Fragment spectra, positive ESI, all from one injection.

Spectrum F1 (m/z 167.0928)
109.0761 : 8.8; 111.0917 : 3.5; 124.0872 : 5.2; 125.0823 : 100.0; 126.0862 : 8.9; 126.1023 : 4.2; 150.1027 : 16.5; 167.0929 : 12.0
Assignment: Likely formula C7H10N4O ([M+H]+, ion C7H11N4O+). (p = 0.94). Elutes at 754 s.
Fragment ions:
- 109.0761 C6H9N2+ loss of CH2N2O
- 124.0872 C6H10N3+ loss of HNCO
- 125.0823 C5H9N4+ loss of C2H2O
- 167.0929 precursor
Structure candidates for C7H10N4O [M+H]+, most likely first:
- CC(=O)Nc1nc(C)nc(C)n1 (in silico) 0.06
- CC(=O)Nc1nnc(C)c(C)n1 (in silico) 0.05
- N-[6-(methylamino)pyrimidin-4-yl]acetamide, CNc1cc(NC(C)=O)ncn1 0.04
- none of these 0.85

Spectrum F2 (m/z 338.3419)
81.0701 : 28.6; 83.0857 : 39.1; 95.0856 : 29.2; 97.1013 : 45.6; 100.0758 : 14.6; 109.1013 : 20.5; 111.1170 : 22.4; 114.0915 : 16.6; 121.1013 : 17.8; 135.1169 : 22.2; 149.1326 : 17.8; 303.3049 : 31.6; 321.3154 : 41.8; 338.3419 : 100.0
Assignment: Lipid FA 22:1 amide (C22H43NO, [M+H]+), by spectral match. Elutes at 748 s.
Fragment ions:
- 81.0701 C6H9+
- 83.0857 C6H11+
- 95.0856 C7H11+
- 97.1013 C7H13+
- 100.0758 C5H10NO+
- 109.1013 C8H13+
- 111.1170 C8H15+
- 114.0915 C6H12NO+
- 121.1013 C9H13+
- 135.1169 C10H15+
- 149.1326 C11H17+ loss of C11H27NO
- 303.3049 C22H39+ loss of H2O + NH3
- 321.3154 C22H41O+ loss of NH3
- 338.3419 precursor

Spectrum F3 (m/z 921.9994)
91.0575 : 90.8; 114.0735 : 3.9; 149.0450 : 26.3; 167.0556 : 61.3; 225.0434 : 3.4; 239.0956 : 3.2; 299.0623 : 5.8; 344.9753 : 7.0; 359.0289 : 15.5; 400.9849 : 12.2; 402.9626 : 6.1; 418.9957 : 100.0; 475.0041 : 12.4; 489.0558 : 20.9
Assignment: Unassigned. Elutes at 737 s.

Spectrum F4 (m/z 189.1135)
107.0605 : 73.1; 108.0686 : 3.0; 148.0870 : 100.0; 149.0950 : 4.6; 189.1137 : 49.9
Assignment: The ion is C10H13N4+. (p = 0.99). Elutes at 747 s.
Fragment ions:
- 107.0605 C6H7N2+ loss of C4H6N2
- 148.0870 C8H10N3+ loss of C2H3N
- 189.1137 precursor

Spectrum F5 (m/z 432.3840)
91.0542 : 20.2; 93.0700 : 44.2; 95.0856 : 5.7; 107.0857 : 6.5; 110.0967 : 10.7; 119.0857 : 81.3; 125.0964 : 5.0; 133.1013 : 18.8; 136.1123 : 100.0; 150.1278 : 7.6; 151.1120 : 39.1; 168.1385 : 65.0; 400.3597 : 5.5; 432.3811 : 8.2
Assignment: Likely formula C28H49NO2 ([M+H]+, ion C28H50NO2+). (p = 0.73). Elutes at 738 s.
Fragment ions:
- 91.0542 C7H7+
- 93.0700 C7H9+
- 95.0856 C7H11+
- 107.0857 C8H11+
- 110.0967 C7H12N+
- 119.0857 C9H11+
- 125.0964 C8H13O+
- 133.1013 C10H13+
- 136.1123 C9H14N+
- 150.1278 C10H16N+
- 151.1120 C10H15O+
- 168.1385 C10H18NO+
- 432.3811 precursor

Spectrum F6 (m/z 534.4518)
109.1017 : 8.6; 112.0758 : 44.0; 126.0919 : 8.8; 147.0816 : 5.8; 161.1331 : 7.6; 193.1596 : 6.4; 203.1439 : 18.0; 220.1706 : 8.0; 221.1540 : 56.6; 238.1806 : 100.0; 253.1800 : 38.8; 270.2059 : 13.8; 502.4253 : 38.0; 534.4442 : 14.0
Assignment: The ion is C33H60NO4+. (p = 0.98). Elutes at 763 s.
Fragment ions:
- 109.1017 C8H13+
- 112.0758 C6H10NO+
- 126.0919 C7H12NO+
- 147.0816 C10H11O+
- 161.1331 C12H17+
- 193.1596 C13H21O+
- 203.1439 C14H19O+
- 220.1706 C14H22NO+
- 221.1540 C14H21O2+
- 238.1806 C14H24NO2+
- 253.1800 C15H25O3+
- 270.2059 C15H28NO3+
- 502.4253 C32H56NO3+ loss of CH4O

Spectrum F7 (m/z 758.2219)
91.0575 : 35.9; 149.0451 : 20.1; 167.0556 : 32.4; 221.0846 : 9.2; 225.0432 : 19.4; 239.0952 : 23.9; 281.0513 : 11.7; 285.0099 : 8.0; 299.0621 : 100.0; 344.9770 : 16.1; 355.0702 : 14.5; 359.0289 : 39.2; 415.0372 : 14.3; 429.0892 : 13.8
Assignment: No confident match or formula. Elutes at 748 s.

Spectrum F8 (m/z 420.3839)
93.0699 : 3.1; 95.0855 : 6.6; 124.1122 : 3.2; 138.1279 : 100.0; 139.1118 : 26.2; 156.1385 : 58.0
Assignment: The ion is C27H50NO2+. (p = 0.97). Elutes at 734 s.
Fragment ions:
- 95.0855 C7H11+
- 138.1279 C9H16N+
- 139.1118 C9H15O+
- 156.1385 C9H18NO+

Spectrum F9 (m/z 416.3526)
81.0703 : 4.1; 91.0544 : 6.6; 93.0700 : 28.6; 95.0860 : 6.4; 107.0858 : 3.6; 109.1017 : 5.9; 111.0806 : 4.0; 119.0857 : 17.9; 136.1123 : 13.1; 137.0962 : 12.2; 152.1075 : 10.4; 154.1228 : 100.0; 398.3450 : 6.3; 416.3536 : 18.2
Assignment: The ion is C27H46NO2+. (p = 1.00). Elutes at 764 s.
Fragment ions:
- 81.0703 C6H9+
- 91.0544 C7H7+
- 93.0700 C7H9+
- 95.0860 C7H11+
- 109.1017 C8H13+
- 111.0806 C7H11O+
- 119.0857 C9H11+
- 136.1123 C9H14N+
- 137.0962 C9H13O+
- 152.1075 C9H14NO+
- 154.1228 C9H16NO+
- 416.3536 precursor

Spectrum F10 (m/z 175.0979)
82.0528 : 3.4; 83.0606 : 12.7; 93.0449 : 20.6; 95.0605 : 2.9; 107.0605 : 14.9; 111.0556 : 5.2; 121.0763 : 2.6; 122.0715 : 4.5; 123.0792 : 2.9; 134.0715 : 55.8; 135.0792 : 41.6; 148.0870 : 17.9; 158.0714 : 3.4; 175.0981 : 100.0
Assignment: The ion is C9H11N4+. (p = 0.97). Elutes at 735 s.
Fragment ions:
- 83.0606 C4H7N2+ loss of C5H4N2
- 93.0449 C5H5N2+ loss of C4H6N2
- 95.0605 C5H7N2+ loss of C4H4N2
- 107.0605 C6H7N2+ loss of C3H4N2
- 121.0763 C7H9N2+ loss of C2H2N2
- 122.0715 C6H8N3+ loss of C3H3N
- 134.0715 C7H8N3+ loss of C2H3N
- 135.0792 C7H9N3+•
- 148.0870 C8H10N3+ loss of HCN
- 158.0714 C9H8N3+ loss of NH3
- 175.0981 precursor

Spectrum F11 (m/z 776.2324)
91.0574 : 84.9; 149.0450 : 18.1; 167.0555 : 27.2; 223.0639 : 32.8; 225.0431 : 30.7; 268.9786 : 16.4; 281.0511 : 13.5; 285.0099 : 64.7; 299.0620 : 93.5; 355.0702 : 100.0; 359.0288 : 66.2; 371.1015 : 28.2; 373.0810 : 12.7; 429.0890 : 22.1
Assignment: No confident match or formula. Elutes at 772 s.

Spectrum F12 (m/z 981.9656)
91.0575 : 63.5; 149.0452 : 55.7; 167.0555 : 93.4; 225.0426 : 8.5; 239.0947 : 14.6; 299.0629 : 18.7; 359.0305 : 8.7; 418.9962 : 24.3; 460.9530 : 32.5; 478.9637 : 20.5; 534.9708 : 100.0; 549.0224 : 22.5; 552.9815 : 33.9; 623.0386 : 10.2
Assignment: No confident match or formula. Elutes at 733 s.

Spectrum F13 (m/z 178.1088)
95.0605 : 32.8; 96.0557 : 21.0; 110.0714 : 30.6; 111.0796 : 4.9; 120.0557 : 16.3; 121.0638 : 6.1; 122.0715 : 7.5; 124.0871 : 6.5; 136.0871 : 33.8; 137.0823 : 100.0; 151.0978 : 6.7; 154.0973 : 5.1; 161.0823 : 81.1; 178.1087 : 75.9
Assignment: The ion is C8H12N5+. (p = 1.00). Elutes at 770 s.
Fragment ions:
- 95.0605 C5H7N2+ loss of C3H5N3
- 96.0557 C4H6N3+ loss of C4H6N2
- 110.0714 C5H8N3+ loss of C3H4N2
- 120.0557 C6H6N3+ loss of C2H6N2
- 122.0715 C6H8N3+ loss of C2H4N2
- 124.0871 C6H10N3+ loss of C2H2N2
- 136.0871 C7H10N3+ loss of CH2N2
- 137.0823 C6H9N4+ loss of C2H3N
- 151.0978 C7H11N4+ loss of HCN
- 161.0823 C8H9N4+ loss of NH3
- 178.1087 precursor

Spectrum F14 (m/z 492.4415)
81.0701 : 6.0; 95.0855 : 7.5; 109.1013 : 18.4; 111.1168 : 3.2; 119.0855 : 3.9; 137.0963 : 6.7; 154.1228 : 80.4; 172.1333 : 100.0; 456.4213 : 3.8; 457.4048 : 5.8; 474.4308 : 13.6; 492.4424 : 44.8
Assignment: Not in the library, but it fragments like FA 22:1 amide of gamma-aminobutyric acid offset by +68.0626 = +C5H8. Formula C31H57NO3, [M+H]+. The formula is firmer than the structure. Elutes at 765 s.
Fragment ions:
- 81.0701 C6H9+
- 95.0855 C7H11+
- 109.1013 C8H13+
- 111.1168 C8H15+
- 154.1228 C9H16NO+
- 172.1333 C9H18NO2+
- 492.4424 precursor

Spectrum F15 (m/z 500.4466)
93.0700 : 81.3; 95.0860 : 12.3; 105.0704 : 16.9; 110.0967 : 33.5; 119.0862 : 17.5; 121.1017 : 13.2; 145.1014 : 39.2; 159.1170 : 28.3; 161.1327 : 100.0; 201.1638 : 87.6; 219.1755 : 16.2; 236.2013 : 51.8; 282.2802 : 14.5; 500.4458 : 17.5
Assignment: The ion is C33H58NO2+. (p = 0.91). Elutes at 765 s.
Fragment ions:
- 93.0700 C7H9+
- 95.0860 C7H11+
- 105.0704 C8H9+
- 110.0967 C7H12N+
- 119.0862 C9H11+
- 121.1017 C9H13+
- 145.1014 C11H13+
- 159.1170 C12H15+
- 161.1327 C12H17+
- 201.1638 C15H21+
- 219.1755 C15H23O+
- 236.2013 C15H26NO+
- 282.2802 C18H36NO+
- 500.4458 precursor

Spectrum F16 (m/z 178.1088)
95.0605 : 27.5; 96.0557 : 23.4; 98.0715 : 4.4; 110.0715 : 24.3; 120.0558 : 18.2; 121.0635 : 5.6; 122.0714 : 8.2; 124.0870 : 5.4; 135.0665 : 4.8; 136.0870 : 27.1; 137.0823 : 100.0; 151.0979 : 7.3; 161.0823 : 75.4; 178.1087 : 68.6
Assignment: The ion is C8H12N5+. (p = 1.00). Elutes at 741 s.
Fragment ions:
- 95.0605 C5H7N2+ loss of C3H5N3
- 96.0557 C4H6N3+ loss of C4H6N2
- 98.0715 C4H8N3+ loss of C4H4N2
- 110.0715 C5H8N3+ loss of C3H4N2
- 120.0558 C6H6N3+ loss of C2H6N2
- 122.0714 C6H8N3+ loss of C2H4N2
- 124.0870 C6H10N3+ loss of C2H2N2
- 135.0665 C6H7N4+ loss of C2H5N
- 136.0870 C7H10N3+ loss of CH2N2
- 137.0823 C6H9N4+ loss of C2H3N
- 151.0979 C7H11N4+ loss of HCN
- 161.0823 C8H9N4+ loss of NH3
- 178.1087 precursor

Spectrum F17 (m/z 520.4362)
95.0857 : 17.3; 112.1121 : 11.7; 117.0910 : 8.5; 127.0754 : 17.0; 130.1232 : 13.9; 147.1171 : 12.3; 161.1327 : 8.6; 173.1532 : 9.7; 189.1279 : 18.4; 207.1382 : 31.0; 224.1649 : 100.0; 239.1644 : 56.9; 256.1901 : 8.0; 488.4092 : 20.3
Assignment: The ion is C32H58NO4+. (p = 0.98). Elutes at 740 s.
Fragment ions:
- 95.0857 C7H11+
- 112.1121 C7H14N+
- 117.0910 C6H13O2+
- 127.0754 C7H11O2+
- 130.1232 C7H16NO+
- 147.1171 C11H15+
- 161.1327 C12H17+
- 173.1532 C10H21O2+
- 189.1279 C13H17O+
- 207.1382 C13H19O2+
- 224.1649 C13H22NO2+
- 239.1644 C14H23O3+
- 256.1901 C14H26NO3+
- 488.4092 C31H54NO3+ loss of CH4O

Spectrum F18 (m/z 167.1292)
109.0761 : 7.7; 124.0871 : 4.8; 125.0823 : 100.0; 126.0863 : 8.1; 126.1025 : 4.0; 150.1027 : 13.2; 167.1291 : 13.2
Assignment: Likely formula C8H14N4 ([M+H]+, ion C8H15N4+). (p = 0.89). Elutes at 747 s.
Fragment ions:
- 109.0761 C6H9N2+ loss of C2H6N2
- 124.0871 C6H10N3+ loss of C2H5N
- 125.0823 C5H9N4+ loss of C3H6
- 150.1027 C8H12N3+ loss of NH3
- 167.1291 precursor

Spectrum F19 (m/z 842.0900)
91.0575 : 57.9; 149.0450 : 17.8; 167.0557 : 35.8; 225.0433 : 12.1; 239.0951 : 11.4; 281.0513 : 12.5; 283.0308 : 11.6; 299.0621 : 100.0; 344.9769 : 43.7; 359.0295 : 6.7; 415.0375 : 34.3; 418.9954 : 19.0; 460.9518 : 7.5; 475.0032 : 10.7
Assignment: Not annotated. Elutes at 737 s.

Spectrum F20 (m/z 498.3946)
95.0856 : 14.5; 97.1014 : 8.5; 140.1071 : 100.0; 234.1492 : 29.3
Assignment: The ion is C32H52NO3+. (p = 0.97). Elutes at 733 s.
Fragment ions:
- 95.0856 C7H11+
- 97.1014 C7H13+
- 140.1071 C8H14NO+
- 234.1492 C14H20NO2+

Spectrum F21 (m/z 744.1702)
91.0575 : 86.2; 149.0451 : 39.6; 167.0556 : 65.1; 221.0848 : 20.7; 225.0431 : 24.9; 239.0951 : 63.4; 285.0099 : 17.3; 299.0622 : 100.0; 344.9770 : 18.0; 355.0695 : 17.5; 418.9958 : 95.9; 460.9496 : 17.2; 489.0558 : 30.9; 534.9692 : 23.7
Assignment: No annotation. Elutes at 739 s.

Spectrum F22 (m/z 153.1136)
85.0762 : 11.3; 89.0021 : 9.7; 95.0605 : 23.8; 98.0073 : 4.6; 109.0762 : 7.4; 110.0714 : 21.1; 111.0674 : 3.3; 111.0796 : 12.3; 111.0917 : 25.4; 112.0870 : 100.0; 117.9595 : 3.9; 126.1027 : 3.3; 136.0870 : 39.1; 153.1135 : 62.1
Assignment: The ion is C7H13N4+. (p = 1.00). Elutes at 766 s.
Fragment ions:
- 85.0762 C4H9N2+ loss of C3H4N2
- 95.0605 C5H7N2+ loss of C2H6N2
- 109.0762 C6H9N2+ loss of CH4N2
- 110.0714 C5H8N3+ loss of C2H5N
- 111.0917 C6H11N2+ loss of CH2N2
- 112.0870 C5H10N3+ loss of C2H3N
- 136.0870 C7H10N3+ loss of NH3
- 153.1135 precursor

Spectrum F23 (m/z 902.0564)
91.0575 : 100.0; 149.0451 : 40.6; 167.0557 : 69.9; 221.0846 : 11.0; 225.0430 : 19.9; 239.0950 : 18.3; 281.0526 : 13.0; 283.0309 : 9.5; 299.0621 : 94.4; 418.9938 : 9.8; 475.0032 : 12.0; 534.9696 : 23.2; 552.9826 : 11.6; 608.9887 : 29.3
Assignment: No annotation. Elutes at 733 s.

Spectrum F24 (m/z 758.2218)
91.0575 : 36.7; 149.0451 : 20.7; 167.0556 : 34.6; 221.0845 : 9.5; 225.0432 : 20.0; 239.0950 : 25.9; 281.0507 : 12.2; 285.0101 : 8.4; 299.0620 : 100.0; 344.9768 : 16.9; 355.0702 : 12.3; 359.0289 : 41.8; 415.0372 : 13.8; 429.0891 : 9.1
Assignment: Not annotated. Elutes at 743 s.

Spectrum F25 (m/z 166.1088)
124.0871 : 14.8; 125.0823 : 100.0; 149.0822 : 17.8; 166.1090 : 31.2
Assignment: The ion is C7H12N5+. (p = 1.00). Elutes at 739 s.
Fragment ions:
- 124.0871 C6H10N3+ loss of CH2N2
- 125.0823 C5H9N4+ loss of C2H3N
- 149.0822 C7H9N4+ loss of NH3
- 166.1090 precursor

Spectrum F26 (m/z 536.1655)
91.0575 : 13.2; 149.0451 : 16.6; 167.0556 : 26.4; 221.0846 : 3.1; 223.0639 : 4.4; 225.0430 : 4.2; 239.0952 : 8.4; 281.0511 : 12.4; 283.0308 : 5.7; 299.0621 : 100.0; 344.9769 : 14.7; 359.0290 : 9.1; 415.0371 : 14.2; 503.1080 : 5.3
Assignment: Unassigned. Elutes at 742 s.

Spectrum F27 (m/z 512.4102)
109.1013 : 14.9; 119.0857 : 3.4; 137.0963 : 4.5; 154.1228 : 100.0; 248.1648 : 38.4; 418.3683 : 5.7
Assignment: The ion is C33H54NO3+. (p = 0.99). Elutes at 744 s.
Fragment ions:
- 109.1013 C8H13+
- 137.0963 C9H13O+
- 154.1228 C9H16NO+
- 248.1648 C15H22NO2+
- 418.3683 C27H48NO2+ loss of C6H6O

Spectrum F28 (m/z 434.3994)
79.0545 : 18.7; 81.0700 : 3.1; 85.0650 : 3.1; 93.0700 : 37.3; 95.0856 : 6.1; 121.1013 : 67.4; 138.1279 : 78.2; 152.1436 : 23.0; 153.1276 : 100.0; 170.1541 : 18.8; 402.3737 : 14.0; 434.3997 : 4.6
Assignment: Likely formula C28H51NO2 ([M+H]+, ion C28H52NO2+). (p = 0.78). Elutes at 752 s.
Fragment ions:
- 79.0545 C6H7+
- 93.0700 C7H9+
- 95.0856 C7H11+
- 121.1013 C9H13+
- 138.1279 C9H16N+
- 152.1436 C10H18N+
- 153.1276 C10H17O+
- 170.1541 C10H20NO+
- 402.3737 C27H48NO+ loss of CH4O
- 434.3997 precursor

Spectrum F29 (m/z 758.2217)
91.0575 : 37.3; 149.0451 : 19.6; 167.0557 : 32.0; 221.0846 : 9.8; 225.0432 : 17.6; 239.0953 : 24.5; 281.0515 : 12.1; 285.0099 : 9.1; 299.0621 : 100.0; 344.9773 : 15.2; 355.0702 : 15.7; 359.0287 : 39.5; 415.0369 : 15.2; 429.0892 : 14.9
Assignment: No confident match or formula. Elutes at 754 s.

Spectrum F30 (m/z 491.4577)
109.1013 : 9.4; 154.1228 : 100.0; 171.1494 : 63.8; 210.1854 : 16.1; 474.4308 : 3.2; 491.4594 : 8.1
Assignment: The ion is C31H59N2O2+. (p = 0.94). Elutes at 750 s.
Fragment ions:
- 109.1013 C8H13+
- 154.1228 C9H16NO+
- 171.1494 C9H19N2O+
- 210.1854 C13H24NO+
- 491.4594 precursor

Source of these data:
Source given for the study: environmental samples
Instrument: Q Exactive
Study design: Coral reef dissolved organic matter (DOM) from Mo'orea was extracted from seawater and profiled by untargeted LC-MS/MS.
Method: Q Exactive LC-MS/MS, PPL extract
Setting: coral reef, Mo'orea
Material: seawater DOM (PPL extract)
Title: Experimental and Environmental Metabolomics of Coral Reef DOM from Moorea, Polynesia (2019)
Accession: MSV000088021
